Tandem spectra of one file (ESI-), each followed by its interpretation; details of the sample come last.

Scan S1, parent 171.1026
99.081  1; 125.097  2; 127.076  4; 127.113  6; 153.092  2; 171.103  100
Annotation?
The ion is C9H15O3-. Confidence 1.00. Collision energy 27.5.
Fragment ions: 99.081 C6H11O- (C3H4O2 lost); 125.097 C8H13O- (CH2O2 lost); 127.076 C7H11O2- (C2H4O lost); 127.113 C8H15O- (CO2 lost); 153.092 C9H13O2- (H2O lost); 171.103 precursor

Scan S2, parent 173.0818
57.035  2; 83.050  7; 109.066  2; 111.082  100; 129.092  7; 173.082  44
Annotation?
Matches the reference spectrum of Suberic acid. Formula C8H14O4, ion [M-H]-, structure O=C(O)CCCCCCC(=O)O. Collision energy 27.5.
Fragment ions: 57.035 C3H5O- (C5H8O3 lost); 83.050 C5H7O- (C3H6O3 lost); 109.066 C7H9O- (CH2O2 + H2O lost); 111.082 C7H11O- (CH2O3 lost); 129.092 C7H13O2- (CO2 lost); 173.082 precursor

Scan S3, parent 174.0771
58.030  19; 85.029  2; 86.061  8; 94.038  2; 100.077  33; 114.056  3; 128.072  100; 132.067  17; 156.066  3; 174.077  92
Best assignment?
The ion is C7H12NO4-. Confidence 1.00. Collision energy 27.5.
Fragment ions: 58.030 C2H4NO- (C5H8O3 lost); 86.061 C4H8NO- (C3H4O3 lost); 100.077 C5H10NO- (C2H2O3 lost); 128.072 C6H10NO2- (CH2O2 lost); 132.067 C5H10NO3- (C2H2O lost); 174.077 precursor

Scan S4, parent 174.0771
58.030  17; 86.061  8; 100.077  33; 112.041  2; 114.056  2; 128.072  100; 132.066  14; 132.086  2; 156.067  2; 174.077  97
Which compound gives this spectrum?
The ion is C7H12NO4-. Confidence 1.00. Collision energy 27.5.
Fragment ions: 58.030 C2H4NO- (C5H8O3 lost); 86.061 C4H8NO- (C3H4O3 lost); 100.077 C5H10NO- (C2H2O3 lost); 128.072 C6H10NO2- (CH2O2 lost); 132.066 C5H10NO3- (C2H2O lost); 174.077 precursor

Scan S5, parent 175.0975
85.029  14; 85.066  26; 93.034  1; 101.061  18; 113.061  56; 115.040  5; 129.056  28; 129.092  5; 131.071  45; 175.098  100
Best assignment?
The ion is C8H15O4-. Confidence 1.00. Collision energy 27.5.
Fragment ions: 85.029 C4H5O2- (C4H10O2 lost); 85.066 C5H9O- (C3H6O3 lost); 101.061 C5H9O2- (C3H6O2 lost); 113.061 C6H9O2- (C2H6O2 lost); 115.040 C5H7O3- (C3H8O lost); 129.056 C6H9O3- (C2H6O lost); 129.092 C7H13O2- (CH2O2 lost); 131.071 C6H11O3- (C2H4O lost); 175.098 precursor

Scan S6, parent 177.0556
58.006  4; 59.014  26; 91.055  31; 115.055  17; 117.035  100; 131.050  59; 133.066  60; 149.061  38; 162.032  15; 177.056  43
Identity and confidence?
The ion is C10H9O3-. Confidence 0.98. Collision energy 27.5.
Fragment ions: 59.014 C2H3O2- (C8H6O lost); 91.055 C7H7- (C3H2O3 lost); 115.055 C9H7- (CH2O3 lost); 117.035 C8H5O- (C2H4O2 lost); 131.050 C9H7O- (CH2O2 lost); 133.066 C9H9O- (CO2 lost); 149.061 C9H9O2- (CO lost); 162.032 C9H6O3-•; 177.056 precursor

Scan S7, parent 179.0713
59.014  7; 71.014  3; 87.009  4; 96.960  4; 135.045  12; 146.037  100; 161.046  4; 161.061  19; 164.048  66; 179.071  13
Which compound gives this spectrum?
The ion is C10H11O3-. Confidence 1.00. Collision energy 27.5.
Fragment ions: 59.014 C2H3O2- (C8H8O lost); 87.009 C3H3O3- (C7H8 lost); 135.045 C8H7O2- (C2H4O lost); 146.037 C9H6O2-•; 161.061 C10H9O2- (H2O lost); 164.048 C9H8O3-•; 179.071 precursor

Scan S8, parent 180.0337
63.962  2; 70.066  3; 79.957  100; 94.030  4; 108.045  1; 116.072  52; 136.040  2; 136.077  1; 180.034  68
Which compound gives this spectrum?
Ion C5H10NO4S-, likely [M-H]- of C5H11NO4S; structure open. Confidence 0.98. Collision energy 27.5.
Chance of each structure for C5H11NO4S [M-H]-: CC(C)C(N)C(=O)S(=O)(=O)O (in silico) (19%); diethylamino(oxo)methanesulfonic acid, CCN(CC)C(=O)S(=O)(=O)O (5%); Acamprosate, CC(=O)NCCCS(=O)(=O)O (4%); something else (72%)
Fragment ions: 116.072 C5H10NO2- (O2S lost); 180.034 precursor

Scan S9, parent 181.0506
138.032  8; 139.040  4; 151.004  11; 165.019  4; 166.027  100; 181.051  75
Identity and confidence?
Ion C9H9O4-, likely [M-H]- of C9H10O4; structure open. Likely class: Organooxygen compounds. Confidence 1.00. Collision energy 27.5.
Chance of each structure for C9H10O4 [M-H]-: COc1cc(O)cc(O)c1C(C)=O (27%); 4-O-Methylphloracetophenone, COc1cc(O)c(C(C)=O)c(O)c1 (7%); something else (66%)
Fragment ions: 139.040 C7H7O3- (C2H2O lost); 166.027 C8H6O4-•; 181.051 precursor

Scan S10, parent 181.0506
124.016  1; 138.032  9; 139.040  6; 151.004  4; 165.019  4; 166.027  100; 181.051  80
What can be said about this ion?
Ion C9H9O4-, likely [M-H]- of C9H10O4; structure open. Confidence 1.00. Collision energy 27.5.
Chance of each structure for C9H10O4 [M-H]-: COc1cc(O)cc(O)c1C(C)=O (27%); 4-O-Methylphloracetophenone, COc1cc(O)c(C(C)=O)c(O)c1 (7%); something else (66%)
Fragment ions: 139.040 C7H7O3- (C2H2O lost); 166.027 C8H6O4-•; 181.051 precursor

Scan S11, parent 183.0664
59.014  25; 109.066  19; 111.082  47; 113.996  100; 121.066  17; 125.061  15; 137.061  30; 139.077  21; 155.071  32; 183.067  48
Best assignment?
The ion is C9H11O4-. Confidence 1.00. Collision energy 27.5.
Fragment ions: 59.014 C2H3O2- (C7H8O2 lost); 109.066 C7H9O- (C2H2O3 lost); 111.082 C7H11O- (C2O3 lost); 113.996 C4H2O4-•; 121.066 C8H9O- (CH2O3 lost); 125.061 C7H9O2- (C2H2O2 lost); 137.061 C8H9O2- (CH2O2 lost); 139.077 C8H11O2- (CO2 lost); 155.071 C8H11O3- (CO lost); 183.067 precursor

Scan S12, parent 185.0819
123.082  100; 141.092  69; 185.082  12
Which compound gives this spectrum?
Ion C9H13O4-, likely [M-H]- of C9H14O4; structure open. Confidence 0.99. Collision energy 27.5.
Fragment ions: 123.082 C8H11O- (CH2O3 lost); 141.092 C8H13O2- (CO2 lost); 185.082 precursor

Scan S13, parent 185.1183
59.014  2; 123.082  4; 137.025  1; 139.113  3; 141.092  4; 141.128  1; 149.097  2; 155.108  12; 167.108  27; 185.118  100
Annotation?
The ion is C10H17O3-. Confidence 1.00. Collision energy 27.5.
Fragment ions: 59.014 C2H3O2- (C8H14O lost); 123.082 C8H11O- (C2H6O2 lost); 139.113 C9H15O- (CH2O2 lost); 141.092 C8H13O2- (C2H4O lost); 149.097 C10H13O- (2 H2O lost); 155.108 C9H15O2- (CH2O lost); 167.108 C10H15O2- (H2O lost); 185.118 precursor

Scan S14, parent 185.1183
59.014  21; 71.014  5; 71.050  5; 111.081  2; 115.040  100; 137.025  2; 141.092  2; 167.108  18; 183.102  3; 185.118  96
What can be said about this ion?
The ion is C10H17O3-. Confidence 1.00. Collision energy 27.5.
Fragment ions: 59.014 C2H3O2- (C8H14O lost); 71.014 C3H3O2- (C7H14O lost); 71.050 C4H7O- (C6H10O2 lost); 115.040 C5H7O3- (C5H10 lost); 167.108 C10H15O2- (H2O lost); 185.118 precursor

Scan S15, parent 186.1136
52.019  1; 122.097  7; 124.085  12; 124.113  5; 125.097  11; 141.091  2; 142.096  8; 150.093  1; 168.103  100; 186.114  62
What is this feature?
The ion is C9H16NO3-. Confidence 1.00. Collision energy 27.5.
Fragment ions: 122.097 C8H12N- (CH2O2 + H2O lost); 124.113 C8H14N- (CH2O3 lost); 125.097 C8H13O- (CH3NO2 lost); 168.103 C9H14NO2- (H2O lost); 186.114 precursor

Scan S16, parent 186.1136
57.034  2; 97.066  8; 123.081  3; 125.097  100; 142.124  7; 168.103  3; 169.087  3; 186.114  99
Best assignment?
The ion is C9H16NO3-. Likely class: Fatty Acyls. Confidence 1.00. Collision energy 27.5.
Fragment ions: 97.066 C6H9O- (C3H7NO2 lost); 125.097 C8H13O- (CH3NO2 lost); 142.124 C8H16NO- (CO2 lost); 186.114 precursor

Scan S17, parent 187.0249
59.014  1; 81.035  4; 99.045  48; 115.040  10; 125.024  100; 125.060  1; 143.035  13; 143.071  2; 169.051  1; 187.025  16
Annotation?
Ion C7H7O6-, likely [M-H]- of C7H8O6; structure open. Confidence 0.99. Collision energy 27.5.
Fragment ions: 99.045 C5H7O2- (C2O4 lost); 115.040 C5H7O3- (C2O3 lost); 125.024 C6H5O3- (CH2O3 lost); 143.035 C6H7O4- (CO2 lost); 187.025 precursor

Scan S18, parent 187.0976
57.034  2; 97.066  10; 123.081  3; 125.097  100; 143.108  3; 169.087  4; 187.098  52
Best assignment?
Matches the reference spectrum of Azelaic acid. Formula C9H16O4, ion [M-H]-, structure O=C(O)CCCCCCCC(=O)O. Lipid shorthand: FA 9:1;O2. Collision energy 27.5.
Fragment ions: 57.034 C3H5O- (C6H10O3 lost); 97.066 C6H9O- (C3H6O3 lost); 123.081 C8H11O- (CH2O2 + H2O lost); 125.097 C8H13O- (CH2O3 lost); 143.108 C8H15O2- (CO2 lost); 169.087 C9H13O3- (H2O lost); 187.098 precursor

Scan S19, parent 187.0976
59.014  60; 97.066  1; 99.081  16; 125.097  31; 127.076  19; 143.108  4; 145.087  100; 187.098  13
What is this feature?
The ion is C9H15O4-. Confidence 1.00. Collision energy 27.5.
Fragment ions: 59.014 C2H3O2- (C7H12O2 lost); 99.081 C6H11O- (C3H4O3 lost); 125.097 C8H13O- (CH2O3 lost); 127.076 C7H11O2- (C2H4O2 lost); 143.108 C8H15O2- (CO2 lost); 145.087 C7H13O3- (C2H2O lost); 187.098 precursor

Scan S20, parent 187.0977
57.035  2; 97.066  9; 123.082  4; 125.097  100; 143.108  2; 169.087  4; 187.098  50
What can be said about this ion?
Level 2: Azelaic acid | C9H16O4 | [M-H]- | O=C(O)CCCCCCCC(=O)O Lipid shorthand: FA 9:1;O2. Collision energy 27.5.
Fragment ions: 57.035 C3H5O- (C6H10O3 lost); 97.066 C6H9O- (C3H6O3 lost); 123.082 C8H11O- (CH2O2 + H2O lost); 125.097 C8H13O- (CH2O3 lost); 143.108 C8H15O2- (CO2 lost); 169.087 C9H13O3- (H2O lost); 187.098 precursor

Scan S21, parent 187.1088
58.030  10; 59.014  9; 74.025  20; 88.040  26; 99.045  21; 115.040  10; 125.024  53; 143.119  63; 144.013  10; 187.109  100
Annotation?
Ion C8H15N2O3-, likely [M-H]- of C8H16N2O3; structure open. Confidence 0.95. Collision energy 27.5.
Fragment ions: 58.030 C2H4NO- (C6H11NO2 lost); 59.014 C2H3O2- (C6H12N2O lost); 74.025 C2H4NO2- (C6H11NO lost); 88.040 C3H6NO2- (C5H9NO lost); 99.045 C5H7O2- (C3H8N2O lost); 115.040 C5H7O3- (C3H8N2 lost); 143.119 C7H15N2O- (CO2 lost); 187.109 precursor

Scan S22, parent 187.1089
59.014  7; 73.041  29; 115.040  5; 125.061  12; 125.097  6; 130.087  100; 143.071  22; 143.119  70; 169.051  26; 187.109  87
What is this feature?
Ion C8H15N2O3-, likely [M-H]- of C8H16N2O3; structure open. Confidence 0.96. Collision energy 27.5.
Chance of each structure for C8H16N2O3 [M-H]-: Gly-Leu, CC(C)CC(NC(=O)CN)C(=O)O (37%); Gly-Ile, CCC(C)C(NC(=O)CN)C(=O)O (6%); something else (57%)
Fragment ions: 59.014 C2H3O2- (C6H12N2O lost); 73.041 C2H5N2O- (C6H10O2 lost); 115.040 C5H7O3- (C3H8N2 lost); 125.061 C7H9O2- (CH6N2O lost); 130.087 C6H12NO2- (C2H3NO lost); 143.071 C7H11O3- (CH4N2 lost); 143.119 C7H15N2O- (CO2 lost); 187.109 precursor

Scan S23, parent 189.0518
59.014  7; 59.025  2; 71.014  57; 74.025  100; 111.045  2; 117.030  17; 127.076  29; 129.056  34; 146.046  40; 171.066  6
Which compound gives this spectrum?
Ion C6H9N2O5-, likely [M-H]- of C6H10N2O5; structure open. Confidence 0.99. Collision energy 27.5.
Chance of each structure for C6H10N2O5 [M-H]-: NC(=O)NC(=O)COCCC(=O)O (in silico) (17%); 3-[carbamoyl-(2-hydroxyacetyl)amino]propanoic acid, NC(=O)N(CCC(=O)O)C(=O)CO (5%); something else (78%)
Fragment ions: 59.014 C2H3O2- (C4H6N2O3 lost); 71.014 C3H3O2- (C3H6N2O3 lost); 74.025 C2H4NO2- (C4H5NO3 lost); 117.030 C3H5N2O3- (C3H4O2 lost); 146.046 C5H8NO4- (HNCO lost)

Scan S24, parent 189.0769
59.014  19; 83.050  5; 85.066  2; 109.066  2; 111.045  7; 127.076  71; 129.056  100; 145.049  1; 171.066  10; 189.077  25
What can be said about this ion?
The ion is C8H13O5-. Confidence 1.00. Collision energy 27.5.
Fragment ions: 59.014 C2H3O2- (C6H10O3 lost); 83.050 C5H7O- (C3H6O4 lost); 111.045 C6H7O2- (C2H6O3 lost); 127.076 C7H11O2- (CH2O3 lost); 129.056 C6H9O3- (C2H4O2 lost); 171.066 C8H11O4- (H2O lost); 189.077 precursor

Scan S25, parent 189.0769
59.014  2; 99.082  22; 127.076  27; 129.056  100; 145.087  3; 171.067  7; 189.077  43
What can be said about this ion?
The ion is C8H13O5-. Confidence 1.00. Collision energy 27.5.
Fragment ions: 99.082 C6H11O- (C2H2O4 lost); 127.076 C7H11O2- (CH2O3 lost); 129.056 C6H9O3- (C2H4O2 lost); 171.067 C8H11O4- (H2O lost); 189.077 precursor

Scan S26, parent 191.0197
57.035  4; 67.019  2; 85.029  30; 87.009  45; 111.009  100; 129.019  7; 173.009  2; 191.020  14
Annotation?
[M-H]- of Citric acid (C6H8O7); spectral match. O=C(O)CC(O)(CC(=O)O)C(=O)O. Collision energy 27.5.
Fragment ions: 57.035 C3H5O- (C3H2O6 lost); 85.029 C4H5O2- (C2H2O5 lost); 87.009 C3H3O3- (C3H4O4 lost); 111.009 C5H3O3- (CH4O4 lost); 129.019 C5H5O4- (CH2O3 lost); 173.009 C6H5O6- (H2O lost); 191.020 precursor

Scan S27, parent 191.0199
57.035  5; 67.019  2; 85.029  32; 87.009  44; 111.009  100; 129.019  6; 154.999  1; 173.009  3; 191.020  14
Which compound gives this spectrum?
[M-H]-, C6H8O7, O=C(O)CC(O)(CC(=O)O)C(=O)O, Citric acid [level 2]. Collision energy 27.5.
Fragment ions: 57.035 C3H5O- (C3H2O6 lost); 85.029 C4H5O2- (C2H2O5 lost); 87.009 C3H3O3- (C3H4O4 lost); 111.009 C5H3O3- (CH4O4 lost); 129.019 C5H5O4- (CH2O3 lost); 173.009 C6H5O6- (H2O lost); 191.020 precursor

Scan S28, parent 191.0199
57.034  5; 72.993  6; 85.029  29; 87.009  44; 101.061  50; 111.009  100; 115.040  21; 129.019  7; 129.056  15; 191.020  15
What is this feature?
Ion C6H7O7-, likely [M-H]- of C6H8O7; structure open. Confidence 1.00. Collision energy 27.5.
Chance of each structure for C6H8O7 [M-H]-: Citric acid, O=C(O)CC(O)(CC(=O)O)C(=O)O (19%); 2-[2-(carboxymethyl)-3,3-dihydroxyoxiran-2-yl]acetic acid, O=C(O)CC1(CC(=O)O)OC1(O)O (7%); something else (74%)
Fragment ions: 57.034 C3H5O- (C3H2O6 lost); 72.993 C2HO3- (C4H6O4 lost); 85.029 C4H5O2- (C2H2O5 lost); 87.009 C3H3O3- (C3H4O4 lost); 111.009 C5H3O3- (CH4O4 lost); 129.019 C5H5O4- (CH2O3 lost); 191.020 precursor

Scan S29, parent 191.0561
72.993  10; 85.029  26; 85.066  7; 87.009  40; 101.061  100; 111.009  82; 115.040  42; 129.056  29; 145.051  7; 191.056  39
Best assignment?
The ion is C7H11O6-. Confidence 1.00. Collision energy 27.5.
Fragment ions: 72.993 C2HO3- (C5H10O3 lost); 85.029 C4H5O2- (C3H6O4 lost); 85.066 C5H9O- (C2H2O5 lost); 87.009 C3H3O3- (C4H8O3 lost); 101.061 C5H9O2- (C2H2O4 lost); 111.009 C5H3O3- (C2H8O3 lost); 115.040 C5H7O3- (C2H4O3 lost); 129.056 C6H9O3- (CH2O3 lost); 145.051 C6H9O4- (CH2O2 lost); 191.056 precursor

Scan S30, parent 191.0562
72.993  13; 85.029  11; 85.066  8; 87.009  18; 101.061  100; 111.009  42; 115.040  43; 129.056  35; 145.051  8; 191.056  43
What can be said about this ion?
The ion is C7H11O6-. Confidence 1.00. Collision energy 27.5.
Fragment ions: 72.993 C2HO3- (C5H10O3 lost); 85.029 C4H5O2- (C3H6O4 lost); 85.066 C5H9O- (C2H2O5 lost); 87.009 C3H3O3- (C4H8O3 lost); 101.061 C5H9O2- (C2H2O4 lost); 111.009 C5H3O3- (C2H8O3 lost); 115.040 C5H7O3- (C2H4O3 lost); 129.056 C6H9O3- (CH2O3 lost); 145.051 C6H9O4- (CH2O2 lost); 191.056 precursor

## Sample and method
Study organism: Astragalus membranaceus
Acquired on: Q Exactive
Study: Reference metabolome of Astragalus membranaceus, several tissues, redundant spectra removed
